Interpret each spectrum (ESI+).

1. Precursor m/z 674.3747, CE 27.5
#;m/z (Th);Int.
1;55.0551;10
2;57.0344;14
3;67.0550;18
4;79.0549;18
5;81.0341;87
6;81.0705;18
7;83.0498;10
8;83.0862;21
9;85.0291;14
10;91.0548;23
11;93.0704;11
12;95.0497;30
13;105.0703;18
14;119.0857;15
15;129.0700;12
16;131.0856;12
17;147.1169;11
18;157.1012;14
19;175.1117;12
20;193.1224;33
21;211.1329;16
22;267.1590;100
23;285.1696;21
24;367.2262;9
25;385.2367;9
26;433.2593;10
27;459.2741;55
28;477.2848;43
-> Likely formula C33H52O13 ([M+NH4]+, ion C33H56NO13+). Estimated probability 0.91.
Peak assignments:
m/z 477.2848 C27H41O7+
m/z 433.2593 C25H37O6+
m/z 367.2262 C24H31O3+
m/z 285.1696 C15H25O5+
m/z 267.1590 C15H23O4+
m/z 211.1329 C12H19O3+
m/z 193.1224 C12H17O2+
m/z 175.1117 C12H15O+
m/z 157.1012 C12H13+
m/z 147.1169 C11H15+
m/z 131.0856 C10H11+
m/z 129.0700 C10H9+
m/z 119.0857 C9H11+
m/z 105.0703 C8H9+
m/z 95.0497 C6H7O+
m/z 93.0704 C7H9+
m/z 91.0548 C7H7+
m/z 85.0291 C4H5O2+
m/z 83.0862 C6H11+
m/z 83.0498 C5H7O+
m/z 81.0705 C6H9+
m/z 81.0341 C5H5O+
m/z 79.0549 C6H7+
m/z 67.0550 C5H7+
m/z 57.0344 C3H5O+
m/z 55.0551 C4H7+

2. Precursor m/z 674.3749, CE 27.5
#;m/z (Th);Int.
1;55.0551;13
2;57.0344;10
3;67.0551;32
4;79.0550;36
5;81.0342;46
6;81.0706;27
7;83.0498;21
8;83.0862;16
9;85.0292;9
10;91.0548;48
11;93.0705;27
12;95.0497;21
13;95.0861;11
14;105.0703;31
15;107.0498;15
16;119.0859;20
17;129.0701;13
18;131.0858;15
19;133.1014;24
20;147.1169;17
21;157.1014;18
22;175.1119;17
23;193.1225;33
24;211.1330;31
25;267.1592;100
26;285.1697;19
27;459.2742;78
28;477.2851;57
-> Likely formula C33H52O13 ([M+NH4]+, ion C33H56NO13+). Estimated probability 0.91.
Peak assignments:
m/z 477.2851 C27H41O7+
m/z 285.1697 C15H25O5+
m/z 267.1592 C15H23O4+
m/z 211.1330 C12H19O3+
m/z 193.1225 C12H17O2+
m/z 175.1119 C12H15O+
m/z 157.1014 C12H13+
m/z 147.1169 C11H15+
m/z 133.1014 C10H13+
m/z 131.0858 C10H11+
m/z 129.0701 C10H9+
m/z 119.0859 C9H11+
m/z 107.0498 C7H7O+
m/z 105.0703 C8H9+
m/z 95.0861 C7H11+
m/z 95.0497 C6H7O+
m/z 93.0705 C7H9+
m/z 91.0548 C7H7+
m/z 85.0292 C4H5O2+
m/z 83.0862 C6H11+
m/z 83.0498 C5H7O+
m/z 81.0706 C6H9+
m/z 81.0342 C5H5O+
m/z 79.0550 C6H7+
m/z 67.0551 C5H7+
m/z 57.0344 C3H5O+
m/z 55.0551 C4H7+

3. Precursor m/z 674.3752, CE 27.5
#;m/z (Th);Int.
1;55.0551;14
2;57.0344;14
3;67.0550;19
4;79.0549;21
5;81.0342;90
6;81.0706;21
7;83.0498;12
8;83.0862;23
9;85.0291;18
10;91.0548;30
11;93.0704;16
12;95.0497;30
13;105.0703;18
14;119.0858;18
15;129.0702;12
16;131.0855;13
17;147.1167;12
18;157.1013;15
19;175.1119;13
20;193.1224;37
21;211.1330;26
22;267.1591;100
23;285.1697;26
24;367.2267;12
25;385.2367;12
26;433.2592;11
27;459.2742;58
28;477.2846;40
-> Likely formula C33H52O13 ([M+NH4]+, ion C33H56NO13+). Estimated probability 0.91.
Peak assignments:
m/z 477.2846 C27H41O7+
m/z 433.2592 C25H37O6+
m/z 367.2267 C24H31O3+
m/z 285.1697 C15H25O5+
m/z 267.1591 C15H23O4+
m/z 211.1330 C12H19O3+
m/z 193.1224 C12H17O2+
m/z 175.1119 C12H15O+
m/z 157.1013 C12H13+
m/z 147.1167 C11H15+
m/z 131.0855 C10H11+
m/z 129.0702 C10H9+
m/z 119.0858 C9H11+
m/z 105.0703 C8H9+
m/z 95.0497 C6H7O+
m/z 93.0704 C7H9+
m/z 91.0548 C7H7+
m/z 85.0291 C4H5O2+
m/z 83.0862 C6H11+
m/z 83.0498 C5H7O+
m/z 81.0706 C6H9+
m/z 81.0342 C5H5O+
m/z 79.0549 C6H7+
m/z 67.0550 C5H7+
m/z 57.0344 C3H5O+
m/z 55.0551 C4H7+

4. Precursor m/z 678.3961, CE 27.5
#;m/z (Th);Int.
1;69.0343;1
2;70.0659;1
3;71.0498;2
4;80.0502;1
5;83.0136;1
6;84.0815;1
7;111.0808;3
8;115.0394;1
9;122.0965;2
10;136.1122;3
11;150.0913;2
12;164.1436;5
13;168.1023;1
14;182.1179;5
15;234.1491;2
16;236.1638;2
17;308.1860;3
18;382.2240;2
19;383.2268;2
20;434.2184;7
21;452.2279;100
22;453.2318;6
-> Not annotated.

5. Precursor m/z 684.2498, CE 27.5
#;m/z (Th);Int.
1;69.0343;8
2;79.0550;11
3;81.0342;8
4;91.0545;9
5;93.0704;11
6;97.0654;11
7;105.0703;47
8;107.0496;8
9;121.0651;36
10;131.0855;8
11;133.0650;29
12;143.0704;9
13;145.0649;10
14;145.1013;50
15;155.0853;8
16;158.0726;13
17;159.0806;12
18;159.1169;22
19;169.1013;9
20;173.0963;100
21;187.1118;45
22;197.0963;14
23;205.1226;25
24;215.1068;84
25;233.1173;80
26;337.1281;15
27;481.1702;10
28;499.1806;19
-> Best ion formula, uncertain: C31H42NO16+. Estimated probability 0.66.
Peak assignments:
m/z 499.1806 C23H31O12+
m/z 481.1702 C23H29O11+
m/z 337.1281 C17H21O7+
m/z 233.1173 C14H17O3+
m/z 215.1068 C14H15O2+
m/z 205.1226 C13H17O2+
m/z 197.0963 C14H13O+
m/z 187.1118 C13H15O+
m/z 173.0963 C12H13O+
m/z 169.1013 C13H13+
m/z 159.1169 C12H15+
m/z 159.0806 C11H11O+
m/z 158.0726 C11H10O+•
m/z 155.0853 C12H11+
m/z 145.1013 C11H13+
m/z 145.0649 C10H9O+
m/z 143.0704 C7H11O3+
m/z 133.0650 C9H9O+
m/z 131.0855 C10H11+
m/z 121.0651 C8H9O+
m/z 107.0496 C7H7O+
m/z 105.0703 C8H9+
m/z 97.0654 C6H9O+
m/z 93.0704 C7H9+
m/z 91.0545 C7H7+
m/z 81.0342 C5H5O+
m/z 79.0550 C6H7+
m/z 69.0343 C4H5O+

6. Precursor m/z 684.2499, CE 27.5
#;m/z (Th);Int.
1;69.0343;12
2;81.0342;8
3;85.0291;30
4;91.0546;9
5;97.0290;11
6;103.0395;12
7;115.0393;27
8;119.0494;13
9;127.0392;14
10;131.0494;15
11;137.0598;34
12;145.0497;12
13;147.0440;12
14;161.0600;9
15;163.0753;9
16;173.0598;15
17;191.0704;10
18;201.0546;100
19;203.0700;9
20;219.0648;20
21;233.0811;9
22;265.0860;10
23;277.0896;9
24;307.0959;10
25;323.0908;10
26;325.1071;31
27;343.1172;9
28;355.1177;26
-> Likely formula C31H38O16 ([M+NH4]+, ion C31H42NO16+). Estimated probability 0.99.
Peak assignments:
m/z 355.1177 C20H19O6+
m/z 343.1172 C19H19O6+
m/z 325.1071 C19H17O5+
m/z 323.0908 C19H15O5+
m/z 307.0959 C19H15O4+
m/z 265.0860 C17H13O3+
m/z 233.0811 C13H13O4+
m/z 219.0648 C12H11O4+
m/z 203.0700 C12H11O3+
m/z 201.0546 C12H9O3+
m/z 191.0704 C11H11O3+
m/z 173.0598 C11H9O2+
m/z 163.0753 C10H11O2+
m/z 161.0600 C10H9O2+
m/z 147.0440 C9H7O2+
m/z 145.0497 C6H9O4+
m/z 137.0598 C8H9O2+
m/z 131.0494 C9H7O+
m/z 127.0392 C6H7O3+
m/z 119.0494 C8H7O+
m/z 115.0393 C5H7O3+
m/z 103.0395 C4H7O3+
m/z 97.0290 C5H5O2+
m/z 91.0546 C7H7+
m/z 85.0291 C4H5O2+
m/z 81.0342 C5H5O+
m/z 69.0343 C4H5O+

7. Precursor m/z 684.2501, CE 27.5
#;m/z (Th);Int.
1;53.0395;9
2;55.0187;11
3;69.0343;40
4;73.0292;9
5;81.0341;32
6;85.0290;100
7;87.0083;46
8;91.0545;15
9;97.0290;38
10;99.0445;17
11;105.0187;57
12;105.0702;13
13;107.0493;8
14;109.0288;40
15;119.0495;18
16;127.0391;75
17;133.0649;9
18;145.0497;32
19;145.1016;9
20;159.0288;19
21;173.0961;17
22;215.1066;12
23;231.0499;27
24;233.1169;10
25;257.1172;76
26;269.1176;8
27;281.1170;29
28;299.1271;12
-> Likely formula C31H38O16 ([M+NH4]+, ion C31H42NO16+). Estimated probability 0.97.
Peak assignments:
m/z 299.1271 C18H19O4+
m/z 281.1170 C18H17O3+
m/z 269.1176 C17H17O3+
m/z 257.1172 C16H17O3+
m/z 233.1169 C14H17O3+
m/z 231.0499 C9H11O7+
m/z 215.1066 C14H15O2+
m/z 173.0961 C12H13O+
m/z 159.0288 C6H7O5+
m/z 145.1016 C11H13+
m/z 145.0497 C6H9O4+
m/z 133.0649 C9H9O+
m/z 127.0391 C6H7O3+
m/z 119.0495 C8H7O+
m/z 109.0288 C6H5O2+
m/z 107.0493 C7H7O+
m/z 105.0702 C8H9+
m/z 105.0187 C3H5O4+
m/z 99.0445 C5H7O2+
m/z 97.0290 C5H5O2+
m/z 91.0545 C7H7+
m/z 87.0083 C3H3O3+
m/z 85.0290 C4H5O2+
m/z 81.0341 C5H5O+
m/z 73.0292 C3H5O2+
m/z 69.0343 C4H5O+
m/z 55.0187 C3H3O+
m/z 53.0395 C4H5+

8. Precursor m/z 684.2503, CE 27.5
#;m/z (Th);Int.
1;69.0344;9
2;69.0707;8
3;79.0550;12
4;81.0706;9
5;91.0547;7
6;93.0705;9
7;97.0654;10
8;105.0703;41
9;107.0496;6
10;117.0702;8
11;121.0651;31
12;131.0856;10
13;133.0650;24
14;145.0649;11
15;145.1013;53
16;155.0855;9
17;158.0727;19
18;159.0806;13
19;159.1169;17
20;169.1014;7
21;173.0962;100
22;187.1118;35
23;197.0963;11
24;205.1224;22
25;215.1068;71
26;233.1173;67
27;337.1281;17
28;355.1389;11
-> Best ion formula, uncertain: C31H42NO16+. Estimated probability 0.66.
Peak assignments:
m/z 355.1389 C17H23O8+
m/z 337.1281 C17H21O7+
m/z 233.1173 C14H17O3+
m/z 215.1068 C14H15O2+
m/z 205.1224 C13H17O2+
m/z 197.0963 C14H13O+
m/z 187.1118 C13H15O+
m/z 173.0962 C12H13O+
m/z 169.1014 C13H13+
m/z 159.1169 C12H15+
m/z 159.0806 C11H11O+
m/z 158.0727 C11H10O+•
m/z 155.0855 C12H11+
m/z 145.1013 C11H13+
m/z 145.0649 C10H9O+
m/z 133.0650 C9H9O+
m/z 131.0856 C10H11+
m/z 121.0651 C8H9O+
m/z 117.0702 C9H9+
m/z 107.0496 C7H7O+
m/z 105.0703 C8H9+
m/z 97.0654 C6H9O+
m/z 93.0705 C7H9+
m/z 91.0547 C7H7+
m/z 81.0706 C6H9+
m/z 79.0550 C6H7+
m/z 69.0707 C5H9+
m/z 69.0344 C4H5O+

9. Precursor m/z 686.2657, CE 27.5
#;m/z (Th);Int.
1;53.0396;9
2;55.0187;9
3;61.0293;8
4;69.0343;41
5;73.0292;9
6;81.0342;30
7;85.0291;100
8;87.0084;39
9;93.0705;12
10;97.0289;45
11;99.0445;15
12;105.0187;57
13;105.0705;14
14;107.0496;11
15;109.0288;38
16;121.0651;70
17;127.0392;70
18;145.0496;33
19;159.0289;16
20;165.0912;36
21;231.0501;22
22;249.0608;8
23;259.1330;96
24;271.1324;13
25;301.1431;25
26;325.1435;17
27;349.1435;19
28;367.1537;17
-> Likely formula C31H40O16 ([M+NH4]+, ion C31H44NO16+). Estimated probability 0.99.
Peak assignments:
m/z 367.1537 C22H23O5+
m/z 349.1435 C22H21O4+
m/z 325.1435 C20H21O4+
m/z 301.1431 C18H21O4+
m/z 271.1324 C17H19O3+
m/z 259.1330 C16H19O3+
m/z 249.0608 C9H13O8+
m/z 231.0501 C9H11O7+
m/z 165.0912 C10H13O2+
m/z 159.0289 C6H7O5+
m/z 145.0496 C6H9O4+
m/z 127.0392 C6H7O3+
m/z 121.0651 C8H9O+
m/z 109.0288 C6H5O2+
m/z 107.0496 C7H7O+
m/z 105.0705 C8H9+
m/z 105.0187 C3H5O4+
m/z 99.0445 C5H7O2+
m/z 97.0289 C5H5O2+
m/z 93.0705 C7H9+
m/z 87.0084 C3H3O3+
m/z 85.0291 C4H5O2+
m/z 81.0342 C5H5O+
m/z 73.0292 C3H5O2+
m/z 69.0343 C4H5O+
m/z 61.0293 C2H5O2+
m/z 55.0187 C3H3O+
m/z 53.0396 C4H5+

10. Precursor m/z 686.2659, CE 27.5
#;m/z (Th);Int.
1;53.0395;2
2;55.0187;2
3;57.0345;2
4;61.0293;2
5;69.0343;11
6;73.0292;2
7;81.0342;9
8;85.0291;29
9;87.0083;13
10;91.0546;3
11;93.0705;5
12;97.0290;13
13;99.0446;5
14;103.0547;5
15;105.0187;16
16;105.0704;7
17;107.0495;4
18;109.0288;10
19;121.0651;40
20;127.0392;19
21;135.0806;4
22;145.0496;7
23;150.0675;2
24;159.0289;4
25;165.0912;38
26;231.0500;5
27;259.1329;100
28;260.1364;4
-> Likely formula C31H40O16 ([M+NH4]+, ion C31H44NO16+). Estimated probability 0.99.
Peak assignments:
m/z 259.1329 C16H19O3+
m/z 231.0500 C9H11O7+
m/z 165.0912 C10H13O2+
m/z 145.0496 C6H9O4+
m/z 127.0392 C6H7O3+
m/z 121.0651 C8H9O+
m/z 109.0288 C6H5O2+
m/z 105.0704 C8H9+
m/z 105.0187 C3H5O4+
m/z 103.0547 C8H7+
m/z 99.0446 C5H7O2+
m/z 97.0290 C5H5O2+
m/z 93.0705 C7H9+
m/z 87.0083 C3H3O3+
m/z 85.0291 C4H5O2+
m/z 81.0342 C5H5O+
m/z 69.0343 C4H5O+

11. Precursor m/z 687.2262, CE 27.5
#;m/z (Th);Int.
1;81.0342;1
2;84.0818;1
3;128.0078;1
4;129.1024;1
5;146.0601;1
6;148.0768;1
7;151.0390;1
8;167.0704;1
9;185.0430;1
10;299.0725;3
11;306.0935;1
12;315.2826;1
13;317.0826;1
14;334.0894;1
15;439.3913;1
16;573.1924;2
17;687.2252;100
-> Unknown.

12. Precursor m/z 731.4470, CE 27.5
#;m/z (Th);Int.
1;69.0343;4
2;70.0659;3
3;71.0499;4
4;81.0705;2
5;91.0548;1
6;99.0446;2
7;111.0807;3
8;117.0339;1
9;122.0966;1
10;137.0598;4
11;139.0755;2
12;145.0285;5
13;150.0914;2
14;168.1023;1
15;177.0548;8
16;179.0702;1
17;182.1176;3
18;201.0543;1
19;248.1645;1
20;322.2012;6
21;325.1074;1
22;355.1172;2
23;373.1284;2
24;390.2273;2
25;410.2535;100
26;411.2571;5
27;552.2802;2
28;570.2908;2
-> Unknown.

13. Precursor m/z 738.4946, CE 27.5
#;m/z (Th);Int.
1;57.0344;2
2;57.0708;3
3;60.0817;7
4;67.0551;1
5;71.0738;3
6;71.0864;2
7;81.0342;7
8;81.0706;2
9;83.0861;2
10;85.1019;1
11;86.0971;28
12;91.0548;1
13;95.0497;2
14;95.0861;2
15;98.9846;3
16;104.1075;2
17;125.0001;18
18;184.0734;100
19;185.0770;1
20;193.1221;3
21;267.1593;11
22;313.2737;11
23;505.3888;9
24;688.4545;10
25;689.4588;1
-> No confident match or formula.

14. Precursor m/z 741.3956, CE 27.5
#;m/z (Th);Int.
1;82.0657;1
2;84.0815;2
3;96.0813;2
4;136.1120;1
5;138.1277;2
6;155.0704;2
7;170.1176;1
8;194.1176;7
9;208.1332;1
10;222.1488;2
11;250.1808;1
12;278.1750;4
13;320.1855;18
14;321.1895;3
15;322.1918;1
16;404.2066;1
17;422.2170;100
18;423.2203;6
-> No confident match or formula.

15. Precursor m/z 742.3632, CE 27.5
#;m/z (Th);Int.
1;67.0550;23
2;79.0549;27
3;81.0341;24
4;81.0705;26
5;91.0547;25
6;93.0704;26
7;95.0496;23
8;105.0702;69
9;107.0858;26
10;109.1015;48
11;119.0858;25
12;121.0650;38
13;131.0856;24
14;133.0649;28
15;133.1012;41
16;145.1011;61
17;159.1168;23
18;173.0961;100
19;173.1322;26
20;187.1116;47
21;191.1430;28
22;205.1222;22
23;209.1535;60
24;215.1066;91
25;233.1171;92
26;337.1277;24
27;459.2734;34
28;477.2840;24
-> Likely formula C36H52O15 ([M+NH4]+, ion C36H56NO15+). Estimated probability 0.95.
Peak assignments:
m/z 477.2840 C27H41O7+
m/z 459.2734 C27H39O6+
m/z 337.1277 C17H21O7+
m/z 233.1171 C14H17O3+
m/z 215.1066 C14H15O2+
m/z 209.1535 C13H21O2+
m/z 205.1222 C13H17O2+
m/z 191.1430 C13H19O+
m/z 187.1116 C13H15O+
m/z 173.1322 C13H17+
m/z 173.0961 C12H13O+
m/z 159.1168 C12H15+
m/z 145.1011 C11H13+
m/z 133.1012 C10H13+
m/z 133.0649 C9H9O+
m/z 131.0856 C10H11+
m/z 121.0650 C8H9O+
m/z 119.0858 C9H11+
m/z 109.1015 C8H13+
m/z 107.0858 C8H11+
m/z 105.0702 C8H9+
m/z 95.0496 C6H7O+
m/z 93.0704 C7H9+
m/z 91.0547 C7H7+
m/z 81.0705 C6H9+
m/z 81.0341 C5H5O+
m/z 79.0549 C6H7+
m/z 67.0550 C5H7+

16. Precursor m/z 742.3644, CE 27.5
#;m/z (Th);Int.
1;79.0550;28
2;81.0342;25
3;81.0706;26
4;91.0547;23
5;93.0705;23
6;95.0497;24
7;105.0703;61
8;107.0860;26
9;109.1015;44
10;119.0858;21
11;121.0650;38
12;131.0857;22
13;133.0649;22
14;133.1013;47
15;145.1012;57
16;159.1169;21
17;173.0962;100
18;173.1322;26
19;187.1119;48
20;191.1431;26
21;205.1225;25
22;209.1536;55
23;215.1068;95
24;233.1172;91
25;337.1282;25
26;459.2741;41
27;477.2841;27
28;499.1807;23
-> Likely formula C36H52O15 ([M+NH4]+, ion C36H56NO15+). Estimated probability 0.95.
Peak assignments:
m/z 499.1807 C23H31O12+
m/z 477.2841 C27H41O7+
m/z 459.2741 C27H39O6+
m/z 337.1282 C17H21O7+
m/z 233.1172 C14H17O3+
m/z 215.1068 C14H15O2+
m/z 209.1536 C13H21O2+
m/z 205.1225 C13H17O2+
m/z 191.1431 C13H19O+
m/z 187.1119 C13H15O+
m/z 173.1322 C13H17+
m/z 173.0962 C12H13O+
m/z 159.1169 C12H15+
m/z 145.1012 C11H13+
m/z 133.1013 C10H13+
m/z 133.0649 C9H9O+
m/z 131.0857 C10H11+
m/z 121.0650 C8H9O+
m/z 119.0858 C9H11+
m/z 109.1015 C8H13+
m/z 107.0860 C8H11+
m/z 105.0703 C8H9+
m/z 95.0497 C6H7O+
m/z 93.0705 C7H9+
m/z 91.0547 C7H7+
m/z 81.0706 C6H9+
m/z 81.0342 C5H5O+
m/z 79.0550 C6H7+

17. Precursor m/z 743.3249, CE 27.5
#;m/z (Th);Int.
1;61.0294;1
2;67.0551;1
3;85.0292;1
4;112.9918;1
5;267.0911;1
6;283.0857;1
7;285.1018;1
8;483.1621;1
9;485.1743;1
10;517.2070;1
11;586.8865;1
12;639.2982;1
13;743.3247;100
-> No annotation.

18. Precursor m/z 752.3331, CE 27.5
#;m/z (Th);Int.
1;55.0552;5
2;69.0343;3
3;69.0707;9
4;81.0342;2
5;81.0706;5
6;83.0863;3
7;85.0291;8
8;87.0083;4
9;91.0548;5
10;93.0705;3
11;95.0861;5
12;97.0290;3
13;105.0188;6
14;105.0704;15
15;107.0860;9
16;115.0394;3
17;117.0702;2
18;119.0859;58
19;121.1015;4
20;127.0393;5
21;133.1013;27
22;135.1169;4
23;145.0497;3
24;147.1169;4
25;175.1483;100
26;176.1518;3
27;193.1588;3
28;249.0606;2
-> Likely formula C33H50O18 ([M+NH4]+, ion C33H54NO18+). Estimated probability 0.98.
Peak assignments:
m/z 175.1483 C13H19+
m/z 133.1013 C10H13+
m/z 127.0393 C6H7O3+
m/z 121.1015 C9H13+
m/z 119.0859 C9H11+
m/z 107.0860 C8H11+
m/z 105.0704 C8H9+
m/z 105.0188 C3H5O4+
m/z 95.0861 C7H11+
m/z 91.0548 C7H7+
m/z 85.0291 C4H5O2+
m/z 81.0706 C6H9+
m/z 69.0707 C5H9+
m/z 55.0552 C4H7+

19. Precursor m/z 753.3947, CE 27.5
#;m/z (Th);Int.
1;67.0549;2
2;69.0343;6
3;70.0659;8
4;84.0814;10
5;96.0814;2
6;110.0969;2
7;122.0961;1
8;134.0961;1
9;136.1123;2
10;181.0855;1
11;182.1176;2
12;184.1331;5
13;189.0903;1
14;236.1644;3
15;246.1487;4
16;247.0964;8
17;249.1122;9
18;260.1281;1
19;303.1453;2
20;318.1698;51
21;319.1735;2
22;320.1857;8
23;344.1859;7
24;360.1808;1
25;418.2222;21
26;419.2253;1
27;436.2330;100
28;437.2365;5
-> No annotation.

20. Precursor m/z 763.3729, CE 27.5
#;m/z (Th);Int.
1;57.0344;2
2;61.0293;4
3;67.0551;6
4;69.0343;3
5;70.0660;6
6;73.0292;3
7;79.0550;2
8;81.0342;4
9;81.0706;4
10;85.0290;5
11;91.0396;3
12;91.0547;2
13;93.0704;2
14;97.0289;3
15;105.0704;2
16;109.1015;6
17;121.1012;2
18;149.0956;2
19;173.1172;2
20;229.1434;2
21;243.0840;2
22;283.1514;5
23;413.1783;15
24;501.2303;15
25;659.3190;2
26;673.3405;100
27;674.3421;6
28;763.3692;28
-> No confident match or formula.

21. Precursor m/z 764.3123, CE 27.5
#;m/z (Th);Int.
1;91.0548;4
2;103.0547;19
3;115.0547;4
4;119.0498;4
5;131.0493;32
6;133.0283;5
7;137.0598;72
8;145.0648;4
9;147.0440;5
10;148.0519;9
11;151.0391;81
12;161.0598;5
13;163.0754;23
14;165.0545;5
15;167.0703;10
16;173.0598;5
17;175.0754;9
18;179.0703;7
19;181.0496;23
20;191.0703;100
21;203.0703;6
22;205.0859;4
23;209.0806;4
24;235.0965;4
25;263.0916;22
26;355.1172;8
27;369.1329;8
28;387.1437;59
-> Likely formula C37H46O16 ([M+NH4]+, ion C37H50NO16+). Likely class: Lignan glycosides. Estimated probability 0.97.
Peak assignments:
m/z 387.1437 C21H23O7+
m/z 369.1329 C21H21O6+
m/z 355.1172 C20H19O6+
m/z 263.0916 C14H15O5+
m/z 235.0965 C13H15O4+
m/z 209.0806 C11H13O4+
m/z 205.0859 C12H13O3+
m/z 203.0703 C12H11O3+
m/z 191.0703 C11H11O3+
m/z 181.0496 C9H9O4+
m/z 179.0703 C10H11O3+
m/z 175.0754 C11H11O2+
m/z 173.0598 C11H9O2+
m/z 167.0703 C9H11O3+
m/z 165.0545 C9H9O3+
m/z 163.0754 C10H11O2+
m/z 161.0598 C10H9O2+
m/z 151.0391 C8H7O3+
m/z 147.0440 C9H7O2+
m/z 145.0648 C10H9O+
m/z 137.0598 C8H9O2+
m/z 133.0283 C8H5O2+
m/z 131.0493 C9H7O+
m/z 119.0498 C8H7O+
m/z 115.0547 C9H7+
m/z 103.0547 C8H7+
m/z 91.0548 C7H7+

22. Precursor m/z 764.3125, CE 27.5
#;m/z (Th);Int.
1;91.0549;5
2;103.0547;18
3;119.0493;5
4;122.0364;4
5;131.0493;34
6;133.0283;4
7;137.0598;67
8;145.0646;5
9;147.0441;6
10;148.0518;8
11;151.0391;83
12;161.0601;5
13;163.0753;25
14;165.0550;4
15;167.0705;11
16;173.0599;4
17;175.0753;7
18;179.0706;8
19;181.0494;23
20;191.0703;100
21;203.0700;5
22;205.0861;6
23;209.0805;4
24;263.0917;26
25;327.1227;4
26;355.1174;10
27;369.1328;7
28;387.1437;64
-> Likely formula C37H46O16 ([M+NH4]+, ion C37H50NO16+). Likely class: Lignan glycosides. Estimated probability 0.98.
Peak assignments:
m/z 387.1437 C21H23O7+
m/z 369.1328 C21H21O6+
m/z 355.1174 C20H19O6+
m/z 327.1227 C19H19O5+
m/z 263.0917 C14H15O5+
m/z 209.0805 C11H13O4+
m/z 205.0861 C12H13O3+
m/z 203.0700 C12H11O3+
m/z 191.0703 C11H11O3+
m/z 181.0494 C9H9O4+
m/z 179.0706 C10H11O3+
m/z 175.0753 C11H11O2+
m/z 173.0599 C11H9O2+
m/z 167.0705 C9H11O3+
m/z 165.0550 C9H9O3+
m/z 163.0753 C10H11O2+
m/z 161.0601 C10H9O2+
m/z 151.0391 C8H7O3+
m/z 147.0441 C9H7O2+
m/z 145.0646 C10H9O+
m/z 137.0598 C8H9O2+
m/z 133.0283 C8H5O2+
m/z 131.0493 C9H7O+
m/z 119.0493 C8H7O+
m/z 103.0547 C8H7+
m/z 91.0549 C7H7+

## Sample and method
Organism listed for the study: Stemona japonica
Mass spectrometer: Q Exactive
Data set: Reference metabolome of Stemona japonica, several tissues, redundant spectra removed
